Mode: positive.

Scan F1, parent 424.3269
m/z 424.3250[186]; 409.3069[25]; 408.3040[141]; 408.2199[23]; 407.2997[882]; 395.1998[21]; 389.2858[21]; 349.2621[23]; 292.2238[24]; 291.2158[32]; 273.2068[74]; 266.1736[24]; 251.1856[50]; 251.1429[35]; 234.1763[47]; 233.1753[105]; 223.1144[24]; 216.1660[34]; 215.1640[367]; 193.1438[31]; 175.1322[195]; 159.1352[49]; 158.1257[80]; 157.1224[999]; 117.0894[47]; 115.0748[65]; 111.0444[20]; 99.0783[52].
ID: C21H46NO7+; most likely C21H42O7 as [M+NH4]+. No structure assigned. Likely class: Organooxygen compounds. Retention time: 3.5 min.
Fragment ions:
- 424.3250 = C21H46NO7+ (precursor)
- 407.2997 = C21H43O7+ loss of NH3
- 251.1856 = C12H27O5+ loss of C9H19NO2
- 233.1753 = C12H25O4+ loss of C9H21NO3
- 215.1640 = C12H23O3+
- 175.1322 = C9H19O3+
- 157.1224 = C9H17O2+
- 115.0748 = C6H11O2+
Possible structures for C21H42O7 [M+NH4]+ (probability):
- C=CCOCC(C)OCC(C)OCC(C)OCC(C)OCC(C)OCC(C)O, p=0.48
- 1,5,9,13,17,21,25-heptaoxacyclooctacosane, C1COCCCOCCCOCCCOCCCOCCCOCCCOC1, p=0.03
- something else, p=0.49

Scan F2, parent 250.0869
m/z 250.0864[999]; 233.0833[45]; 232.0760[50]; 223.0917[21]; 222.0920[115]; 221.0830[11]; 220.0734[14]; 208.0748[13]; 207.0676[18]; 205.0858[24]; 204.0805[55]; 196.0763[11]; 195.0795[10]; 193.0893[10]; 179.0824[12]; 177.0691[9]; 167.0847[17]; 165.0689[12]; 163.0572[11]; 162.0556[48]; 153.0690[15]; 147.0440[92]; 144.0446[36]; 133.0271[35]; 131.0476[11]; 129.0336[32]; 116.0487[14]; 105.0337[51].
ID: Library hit: O=C1CC(=Nc2ccccc2)C(=O)c2ccccc21; C16H11NO2; [M+H]+. Retention time: 3.8 min.
Fragment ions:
- 250.0864 = C16H12NO2+ (precursor)
- 233.0833 = C16H11NO+•
- 232.0760 = C16H10NO+ loss of H2O
- 222.0920 = C15H12NO+ loss of CO
- 208.0748 = C14H10NO+ loss of C2H2O
- 207.0676 = C14H9NO+•
- 204.0805 = C15H10N+ loss of CH2O2
- 196.0763 = C13H10NO+ loss of C3H2O
- 195.0795 = C14H11O+ loss of C2HNO
- 177.0691 = C14H9+ loss of C2H3NO2
- 167.0847 = C13H11+ loss of C3HNO2
- 165.0689 = C13H9+ loss of C3H3NO2
- 162.0556 = C9H8NO2+ loss of C7H4
- 153.0690 = C12H9+ loss of C4H3NO2
- 147.0440 = C9H7O2+ loss of C7H5N
- 144.0446 = C9H6NO+ loss of C7H6O
- 129.0336 = C9H5O+ loss of C7H7NO
- 116.0487 = C8H6N+ loss of C8H6O2
- 105.0337 = C7H5O+ benzoyl

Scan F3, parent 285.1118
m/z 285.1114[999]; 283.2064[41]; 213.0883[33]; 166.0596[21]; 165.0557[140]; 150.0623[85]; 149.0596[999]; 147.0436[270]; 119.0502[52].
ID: C17H17O4+; most likely C17H16O4 as [M+H]+. No structure assigned. Retention time: 5.4 min.
Fragment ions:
- 285.1114 = C17H17O4+ (precursor)
- 149.0596 = C9H9O2+ loss of C8H8O2
- 147.0436 = C9H7O2+ loss of C8H10O2

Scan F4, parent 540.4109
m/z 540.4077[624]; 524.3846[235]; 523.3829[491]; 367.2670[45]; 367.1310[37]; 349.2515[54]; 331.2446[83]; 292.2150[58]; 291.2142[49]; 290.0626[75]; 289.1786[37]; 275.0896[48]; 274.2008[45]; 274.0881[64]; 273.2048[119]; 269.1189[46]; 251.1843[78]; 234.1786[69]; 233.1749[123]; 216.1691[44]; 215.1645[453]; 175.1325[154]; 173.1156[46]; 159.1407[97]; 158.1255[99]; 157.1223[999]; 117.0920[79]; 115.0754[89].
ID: C27H58NO9+; most likely C27H54O9 as [M+NH4]+. No structure assigned. Retention time: 4.3 min.
Fragment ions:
- 540.4077 = C27H58NO9+ (precursor)
- 523.3829 = C27H55O9+ loss of NH3
- 367.2670 = C18H39O7+ loss of C9H19NO2
- 274.2008 = C14H28NO4+
- 273.2048 = C15H29O4+
- 251.1843 = C12H27O5+
- 233.1749 = C12H25O4+
- 215.1645 = C12H23O3+
- 175.1325 = C9H19O3+
- 157.1223 = C9H17O2+
- 117.0920 = C6H13O2+
- 115.0754 = C6H11O2+
Possible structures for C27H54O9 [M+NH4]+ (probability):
- C=CCOCC(C)OCC(C)OCC(C)OCC(C)OCC(C)OCC(C)OCC(C)OCC(C)O (in silico), p=0.14
- CCC(C)(C)C(=O)OCCCOCCCOCCCOCCCOCCCOCCCOCCCO, p=0.08
- C=CCOC(C)COC(C)COC(C)COC(C)COC(C)COC(C)COC(C)COC(C)CO (in silico), p=0.06
- something else, p=0.72

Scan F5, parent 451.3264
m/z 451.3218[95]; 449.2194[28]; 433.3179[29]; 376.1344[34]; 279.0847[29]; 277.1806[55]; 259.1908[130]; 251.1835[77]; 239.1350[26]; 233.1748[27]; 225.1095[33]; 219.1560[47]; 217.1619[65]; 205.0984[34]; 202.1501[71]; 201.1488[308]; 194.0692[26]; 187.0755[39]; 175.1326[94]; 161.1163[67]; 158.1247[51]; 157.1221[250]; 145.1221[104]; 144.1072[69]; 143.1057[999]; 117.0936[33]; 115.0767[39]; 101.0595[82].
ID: Composition C23H47O8+; not identified further. Retention time: 3.5 min.
Fragment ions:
- 451.3218 = C23H47O8+ (precursor)
- 259.1908 = C14H27O4+ loss of C9H20O4
- 251.1835 = C12H27O5+
- 201.1488 = C11H21O3+
- 175.1326 = C9H19O3+
- 161.1163 = C8H17O3+
- 157.1221 = C9H17O2+
- 145.1221 = C8H17O2+
- 143.1057 = C8H15O2+
- 101.0595 = C5H9O2+

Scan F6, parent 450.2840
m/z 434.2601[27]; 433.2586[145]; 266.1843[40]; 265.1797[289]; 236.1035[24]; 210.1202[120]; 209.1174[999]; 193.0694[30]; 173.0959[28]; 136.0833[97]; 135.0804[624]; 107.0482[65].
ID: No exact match. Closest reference: Bisphenol A bis(2,3-dihydroxypropyl) ether, CC(C)(c1ccc(OCC(O)CO)cc1)c1ccc(OCC(O)CO)cc1 ([M+NH4]+ 394.2224), shifted by +56.0626 (+C4H8). That gives C25H36O6 ([M+NH4]+). The link is tentative. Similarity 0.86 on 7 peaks. Retention time: 3.7 min.
Fragment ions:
- 433.2586 = C25H37O6+ loss of NH3
- 265.1797 = C16H25O3+ loss of C9H15NO3
- 209.1174 = C12H17O3+
- 107.0482 = C7H7O+

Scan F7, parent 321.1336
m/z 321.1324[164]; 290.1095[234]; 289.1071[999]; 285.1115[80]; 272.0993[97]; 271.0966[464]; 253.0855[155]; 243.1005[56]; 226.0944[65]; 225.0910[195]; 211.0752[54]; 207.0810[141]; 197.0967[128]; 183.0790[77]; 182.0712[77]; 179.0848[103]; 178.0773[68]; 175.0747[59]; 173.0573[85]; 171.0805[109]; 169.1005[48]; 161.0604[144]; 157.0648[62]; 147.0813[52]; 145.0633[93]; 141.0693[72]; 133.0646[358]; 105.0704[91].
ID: C17H21O6+; most likely C17H20O6 as [M+H]+. No structure assigned. Retention time: 2.9 min.
Fragment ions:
- 321.1324 = C17H21O6+ (precursor)
- 289.1071 = C16H17O5+ loss of CH4O
- 285.1115 = C17H17O4+ loss of 2 H2O
- 271.0966 = C16H15O4+ loss of CH6O2
- 253.0855 = C16H13O3+ loss of CH8O3
- 243.1005 = C15H15O3+ loss of C2H6O3
- 225.0910 = C15H13O2+ loss of C2H8O4
- 211.0752 = C14H11O2+ loss of C3H10O4
- 207.0810 = C15H11O+ loss of C2H10O5
- 197.0967 = C14H13O+ loss of C3H8O5
- 179.0848 = C14H11+ loss of C3H10O6
- 175.0747 = C11H11O2+ loss of C6H10O4
- 171.0805 = C12H11O+ loss of C5H10O5
- 169.1005 = C13H13+ loss of C4H8O6
- 161.0604 = C10H9O2+ loss of C7H12O4
- 157.0648 = C11H9O+ loss of C6H12O5
- 147.0813 = C10H11O+ loss of C7H10O5
- 141.0693 = C11H9+ loss of C6H12O6
- 133.0646 = C9H9O+ loss of C8H12O5
- 105.0704 = C8H9+

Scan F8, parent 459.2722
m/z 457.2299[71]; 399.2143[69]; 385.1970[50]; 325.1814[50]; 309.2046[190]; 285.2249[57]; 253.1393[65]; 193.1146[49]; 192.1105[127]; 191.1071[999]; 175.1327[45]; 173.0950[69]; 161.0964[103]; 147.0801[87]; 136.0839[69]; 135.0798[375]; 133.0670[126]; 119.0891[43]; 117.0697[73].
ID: C27H39O6+; most likely C27H38O6 as [M+H]+. No structure assigned. Likely class: Benzene and substituted derivatives. Retention time: 5.7 min.
Fragment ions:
- 399.2143 = C24H31O5+ loss of C3H8O
- 325.1814 = C21H25O3+ loss of C6H14O3
- 309.2046 = C18H29O4+ loss of C9H10O2
- 191.1071 = C12H15O2+
- 175.1327 = C9H19O3+
- 173.0950 = C12H13O+
- 161.0964 = C11H13O+
- 147.0801 = C10H11O+
- 117.0697 = C9H9+
Possible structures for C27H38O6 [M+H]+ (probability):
- CCCCOCCOCC(O)COc1ccc(C(C)(C)c2ccc(OCC3CO3)cc2)cc1, p=0.60
- something else, p=0.40

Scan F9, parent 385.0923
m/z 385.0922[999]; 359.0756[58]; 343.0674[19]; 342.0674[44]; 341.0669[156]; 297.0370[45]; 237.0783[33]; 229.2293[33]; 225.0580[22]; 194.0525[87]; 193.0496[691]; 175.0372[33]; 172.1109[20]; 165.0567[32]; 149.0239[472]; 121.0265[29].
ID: Composition C20H17O8+; not identified further. Retention time: 4.3 min.
Fragment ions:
- 385.0922 = C20H17O8+ (precursor)
- 359.0756 = C18H15O8+ loss of C2H2
- 341.0669 = C18H13O7+ loss of C2H4O
- 193.0496 = C10H9O4+ loss of C10H8O4
- 149.0239 = C8H5O3+

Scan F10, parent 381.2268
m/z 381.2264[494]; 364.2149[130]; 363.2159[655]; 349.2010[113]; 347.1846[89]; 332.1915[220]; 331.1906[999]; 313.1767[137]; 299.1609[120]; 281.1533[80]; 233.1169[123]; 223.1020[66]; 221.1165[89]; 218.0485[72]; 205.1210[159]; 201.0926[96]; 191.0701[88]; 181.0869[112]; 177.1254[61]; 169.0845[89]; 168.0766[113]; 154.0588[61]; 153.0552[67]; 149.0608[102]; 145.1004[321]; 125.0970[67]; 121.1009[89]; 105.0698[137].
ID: C21H33O6+; most likely C21H32O6 as [M+H]+. No structure assigned. Retention time: 3.0 min.
Fragment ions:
- 381.2264 = C21H33O6+ (precursor)
- 363.2159 = C21H31O5+ loss of H2O
- 349.2010 = C20H29O5+ loss of CH4O
- 347.1846 = C20H27O5+ loss of CH6O
- 331.1906 = C20H27O4+ loss of CH6O2
- 281.1533 = C19H21O2+ loss of C2H12O4
- 233.1169 = C14H17O3+ loss of C7H16O3
- 221.1165 = C13H17O3+ loss of C8H16O3
- 205.1210 = C13H17O2+ loss of C8H16O4
- 191.0701 = C11H11O3+ loss of C10H22O3
- 181.0869 = C10H13O3+
- 153.0552 = C8H9O3+
- 145.1004 = C11H13+
- 125.0970 = C8H13O+
- 121.1009 = C9H13+
- 105.0698 = C8H9+

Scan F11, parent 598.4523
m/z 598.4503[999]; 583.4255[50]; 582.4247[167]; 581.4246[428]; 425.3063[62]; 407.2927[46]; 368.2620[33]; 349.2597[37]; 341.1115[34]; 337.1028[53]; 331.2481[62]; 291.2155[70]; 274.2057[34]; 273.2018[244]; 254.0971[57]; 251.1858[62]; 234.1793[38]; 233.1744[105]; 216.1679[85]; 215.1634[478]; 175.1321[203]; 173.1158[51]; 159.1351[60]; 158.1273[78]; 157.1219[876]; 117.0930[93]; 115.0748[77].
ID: C30H64NO10+; most likely C30H60O10 as [M+NH4]+. No structure assigned. Retention time: 4.9 min.
Fragment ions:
- 598.4503 = C30H64NO10+ (precursor)
- 582.4247 = C29H60NO10+ loss of CH4
- 581.4246 = C30H61O10+ loss of NH3
- 349.2597 = C18H37O6+
- 291.2155 = C15H31O5+
- 251.1858 = C12H27O5+
- 233.1744 = C12H25O4+
- 215.1634 = C12H23O3+
- 175.1321 = C9H19O3+
- 157.1219 = C9H17O2+
- 115.0748 = C6H11O2+
Possible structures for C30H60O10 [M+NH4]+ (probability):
- C=CCOCC(C)OCC(C)OCC(C)OCC(C)OCC(C)OCC(C)OCC(C)OCC(C)OCC(C)O (in silico), p=0.10
- C=CCOC(C)COC(C)COC(C)COC(C)COC(C)COC(C)COC(C)COC(C)COC(C)CO (in silico), p=0.05
- CCC(C)(C)C(=O)OCC(C)OCC(C)OCC(C)OCC(C)OCC(C)OCC(C)OCC(C)OCC(C)O, p=0.03
- something else, p=0.82

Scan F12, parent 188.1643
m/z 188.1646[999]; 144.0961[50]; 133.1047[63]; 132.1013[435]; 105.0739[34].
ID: C10H22NO2+; most likely C10H21NO2 as [M+H]+. No structure assigned. Likely class: Carboxylic acids and derivatives. Retention time: 4.5 min.
Fragment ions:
- 188.1646 = C10H22NO2+ (precursor)
- 132.1013 = C6H14NO2+ loss of C4H8

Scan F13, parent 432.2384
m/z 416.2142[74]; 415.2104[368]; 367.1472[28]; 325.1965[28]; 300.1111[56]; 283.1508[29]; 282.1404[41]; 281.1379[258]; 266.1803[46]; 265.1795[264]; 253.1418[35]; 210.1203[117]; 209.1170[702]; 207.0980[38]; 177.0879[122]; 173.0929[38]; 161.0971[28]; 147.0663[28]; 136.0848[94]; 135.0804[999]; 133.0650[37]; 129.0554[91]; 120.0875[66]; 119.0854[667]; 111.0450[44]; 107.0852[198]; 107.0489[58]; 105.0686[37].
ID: C24H34NO6+; most likely C24H30O6 as [M+NH4]+. No structure assigned. Retention time: 3.9 min.
Fragment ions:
- 415.2104 = C24H31O6+ loss of NH3
- 281.1379 = C15H21O5+ loss of C9H13NO
- 265.1795 = C16H25O3+ loss of C8H9NO3
- 209.1170 = C12H17O3+
- 129.0554 = C6H9O3+
- 119.0854 = C9H11+
- 111.0450 = C6H7O2+
- 107.0852 = C8H11+
- 107.0489 = C7H7O+
Possible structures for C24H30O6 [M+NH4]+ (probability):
- CCc1ccc(C2OC3COC(c4ccc(CC)cc4)OC3C(C(O)CO)O2)cc1, p=0.19
- Dimethyldibenzylidene sorbitol, Cc1ccc(C2OC3COC(c4ccc(C)c(C)c4)OC3C(C(O)CO)O2)cc1C, p=0.13
- Cc1ccc(C2OCC(C(O)C(O)C3COC(c4ccc(C)c(C)c4)O3)O2)cc1C, p=0.07
- something else, p=0.61

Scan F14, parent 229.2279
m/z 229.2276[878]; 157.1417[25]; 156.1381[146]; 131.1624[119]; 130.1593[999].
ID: C13H29N2O+; most likely C13H28N2O as [M+H]+. No structure assigned. Retention time: 4.3 min.
Fragment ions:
- 229.2276 = C13H29N2O+ (precursor)
- 156.1381 = C9H18NO+ loss of C4H11N
- 130.1593 = C8H20N+ loss of C5H9NO
Possible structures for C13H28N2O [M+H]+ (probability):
- 1,1,3-tributylurea, CCCCNC(=O)N(CCCC)CCCC, p=0.14
- something else, p=0.86

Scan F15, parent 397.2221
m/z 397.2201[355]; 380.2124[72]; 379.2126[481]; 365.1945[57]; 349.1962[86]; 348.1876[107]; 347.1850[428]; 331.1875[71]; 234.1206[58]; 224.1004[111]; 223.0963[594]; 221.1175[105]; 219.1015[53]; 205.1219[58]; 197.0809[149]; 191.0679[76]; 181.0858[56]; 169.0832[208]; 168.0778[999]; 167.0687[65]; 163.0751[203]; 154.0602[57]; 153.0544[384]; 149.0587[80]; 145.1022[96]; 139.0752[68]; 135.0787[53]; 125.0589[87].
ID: C21H33O7+; most likely C21H32O7 as [M+H]+. No structure assigned. Retention time: 3.0 min.
Fragment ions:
- 397.2201 = C21H33O7+ (precursor)
- 379.2126 = C21H31O6+ loss of H2O
- 365.1945 = C20H29O6+ loss of CH4O
- 347.1850 = C20H27O5+ loss of CH6O2
- 223.0963 = C12H15O4+ loss of C9H18O3
- 221.1175 = C13H17O3+ loss of C8H16O4
- 219.1015 = C13H15O3+ loss of C8H18O4
- 205.1219 = C13H17O2+ loss of C8H16O5
- 197.0809 = C10H13O4+
- 181.0858 = C10H13O3+
- 168.0778 = C9H12O3+•
- 163.0751 = C10H11O2+
- 153.0544 = C8H9O3+
- 149.0587 = C9H9O2+
- 145.1022 = C11H13+
- 139.0752 = C8H11O2+
- 125.0589 = C7H9O2+

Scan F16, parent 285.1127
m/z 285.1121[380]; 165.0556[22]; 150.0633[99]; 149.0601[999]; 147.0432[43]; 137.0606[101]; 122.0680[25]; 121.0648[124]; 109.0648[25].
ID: Composition C17H17O4+; not identified further. Retention time: 3.6 min.
Fragment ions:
- 285.1121 = C17H17O4+ (precursor)
- 149.0601 = C9H9O2+ loss of C8H8O2
- 147.0432 = C9H7O2+ loss of C8H10O2
- 137.0606 = C8H9O2+ loss of C9H8O2
- 121.0648 = C8H9O+ loss of C9H8O3

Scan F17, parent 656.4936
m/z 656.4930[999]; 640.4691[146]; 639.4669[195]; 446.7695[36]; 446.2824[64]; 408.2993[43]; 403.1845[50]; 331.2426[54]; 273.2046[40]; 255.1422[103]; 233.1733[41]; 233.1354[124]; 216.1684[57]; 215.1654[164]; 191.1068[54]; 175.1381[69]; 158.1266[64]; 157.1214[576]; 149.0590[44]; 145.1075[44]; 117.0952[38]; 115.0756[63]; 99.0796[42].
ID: C33H70NO11+; most likely C33H66O11 as [M+NH4]+. No structure assigned. Retention time: 5.5 min.
Fragment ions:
- 656.4930 = C33H70NO11+ (precursor)
- 639.4669 = C33H67O11+ loss of NH3
- 331.2426 = C25H31+
- 273.2046 = C15H29O4+
- 255.1422 = C10H23O7+
- 233.1733 = C12H25O4+
- 215.1654 = C12H23O3+
- 191.1068 = C12H15O2+
- 157.1214 = C9H17O2+
- 149.0590 = C9H9O2+
- 115.0756 = C6H11O2+
- 99.0796 = C6H11O+

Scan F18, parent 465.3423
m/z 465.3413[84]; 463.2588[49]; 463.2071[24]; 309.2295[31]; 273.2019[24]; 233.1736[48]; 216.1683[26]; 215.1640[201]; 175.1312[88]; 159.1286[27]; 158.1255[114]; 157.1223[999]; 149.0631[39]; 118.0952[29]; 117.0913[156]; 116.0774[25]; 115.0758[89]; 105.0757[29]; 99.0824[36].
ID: Composition C24H49O8+; not identified further. This ion alone may not settle the call. Retention time: 3.8 min.
Fragment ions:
- 465.3413 = C24H49O8+ (precursor)
- 233.1736 = C12H25O4+
- 215.1640 = C12H23O3+
- 157.1223 = C9H17O2+
- 117.0913 = C6H13O2+
- 115.0758 = C6H11O2+

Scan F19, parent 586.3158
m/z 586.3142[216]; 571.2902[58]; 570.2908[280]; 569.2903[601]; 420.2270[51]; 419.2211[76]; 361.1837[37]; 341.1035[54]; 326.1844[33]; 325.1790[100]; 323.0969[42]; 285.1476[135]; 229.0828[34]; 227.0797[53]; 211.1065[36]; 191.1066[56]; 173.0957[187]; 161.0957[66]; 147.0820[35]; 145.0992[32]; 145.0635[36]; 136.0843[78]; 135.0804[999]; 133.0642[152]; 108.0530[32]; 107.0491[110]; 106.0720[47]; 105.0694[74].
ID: C36H44NO6+; most likely C36H40O6 as [M+NH4]+. No structure assigned. Likely class: Benzene and substituted derivatives. Retention time: 6.0 min.
Fragment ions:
- 586.3142 = C36H44NO6+ (precursor)
- 569.2903 = C36H41O6+ loss of NH3
- 419.2211 = C27H31O4+ loss of C9H13NO2
- 341.1035 = C19H17O6+
- 325.1790 = C21H25O3+
- 285.1476 = C18H21O3+
- 191.1066 = C12H15O2+
- 173.0957 = C12H13O+
- 161.0957 = C11H13O+
- 133.0642 = C9H9O+
- 107.0491 = C7H7O+
- 105.0694 = C8H9+
Possible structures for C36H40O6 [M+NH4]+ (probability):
- CC(C)(c1ccc(O)cc1)c1ccc(OCC(O)COc2ccc(C(C)(C)c3ccc(OCC4CO4)cc3)cc2)cc1, p=0.34
- CC1(C)c2ccc(cc2)OCC(O)COc2ccc(cc2)C(C)(C)c2ccc(cc2)OCC(O)COc2ccc1cc2, p=0.24
- something else, p=0.42

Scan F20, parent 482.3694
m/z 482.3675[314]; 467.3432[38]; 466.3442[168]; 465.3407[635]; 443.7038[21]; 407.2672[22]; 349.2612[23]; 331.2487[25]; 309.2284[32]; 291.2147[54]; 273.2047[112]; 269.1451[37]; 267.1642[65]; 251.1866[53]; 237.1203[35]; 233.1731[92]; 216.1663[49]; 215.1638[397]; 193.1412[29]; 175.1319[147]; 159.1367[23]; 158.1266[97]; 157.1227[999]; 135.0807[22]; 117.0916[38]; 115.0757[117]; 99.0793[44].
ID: C24H52NO8+; most likely C24H48O8 as [M+NH4]+. No structure assigned. Retention time: 3.8 min.
Fragment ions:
- 482.3675 = C24H52NO8+ (precursor)
- 465.3407 = C24H49O8+ loss of NH3
- 291.2147 = C15H31O5+ loss of C9H21NO3
- 251.1866 = C12H27O5+
- 233.1731 = C12H25O4+
- 215.1638 = C12H23O3+
- 175.1319 = C9H19O3+
- 157.1227 = C9H17O2+
- 115.0757 = C6H11O2+
- 99.0793 = C6H11O+
Possible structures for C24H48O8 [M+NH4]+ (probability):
- CCC(C)(C)C(=O)OCCCOCCCOCCCOCCCOCCCOCCCO, p=0.10
- C=CCOCC(C)OCC(C)OCC(C)OCC(C)OCC(C)OCC(C)OCC(C)O (in silico), p=0.09
- something else, p=0.81

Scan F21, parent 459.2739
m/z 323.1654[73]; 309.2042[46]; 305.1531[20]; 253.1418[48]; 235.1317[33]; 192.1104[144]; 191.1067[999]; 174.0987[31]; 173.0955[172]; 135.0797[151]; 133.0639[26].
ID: C27H39O6+; most likely C27H38O6 as [M+H]+. No structure assigned. Likely class: Benzene and substituted derivatives. Retention time: 5.3 min.
Fragment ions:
- 309.2042 = C18H29O4+ loss of C9H10O2
- 253.1418 = C14H21O4+
- 191.1067 = C12H15O2+
- 173.0955 = C12H13O+
Possible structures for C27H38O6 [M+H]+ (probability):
- CCCCOCCOCC(O)COc1ccc(C(C)(C)c2ccc(OCC3CO3)cc2)cc1, p=0.62
- something else, p=0.38

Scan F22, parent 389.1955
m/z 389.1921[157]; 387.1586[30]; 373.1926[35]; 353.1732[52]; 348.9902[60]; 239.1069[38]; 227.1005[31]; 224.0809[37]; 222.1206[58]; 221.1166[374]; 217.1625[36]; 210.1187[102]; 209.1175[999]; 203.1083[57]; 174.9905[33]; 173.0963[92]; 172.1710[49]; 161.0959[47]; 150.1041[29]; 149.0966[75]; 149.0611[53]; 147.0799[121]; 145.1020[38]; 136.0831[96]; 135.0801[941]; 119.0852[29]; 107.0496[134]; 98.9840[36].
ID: C22H29O6+; most likely C22H28O6 as [M+H]+. No structure assigned. Likely class: Benzene and substituted derivatives. Retention time: 3.6 min.
Fragment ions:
- 389.1921 = C22H29O6+ (precursor)
- 353.1732 = C22H25O4+ loss of 2 H2O
- 221.1166 = C13H17O3+ loss of C9H12O3
- 209.1175 = C12H17O3+ loss of C10H12O3
- 173.0963 = C12H13O+
- 161.0959 = C11H13O+
- 149.0966 = C10H13O+
- 147.0799 = C10H11O+
- 107.0496 = C7H7O+

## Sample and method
Organism or sample type: Cyanobacteria
MS platform: maXis
Title: Cyanobacteria Plate 32 33 34
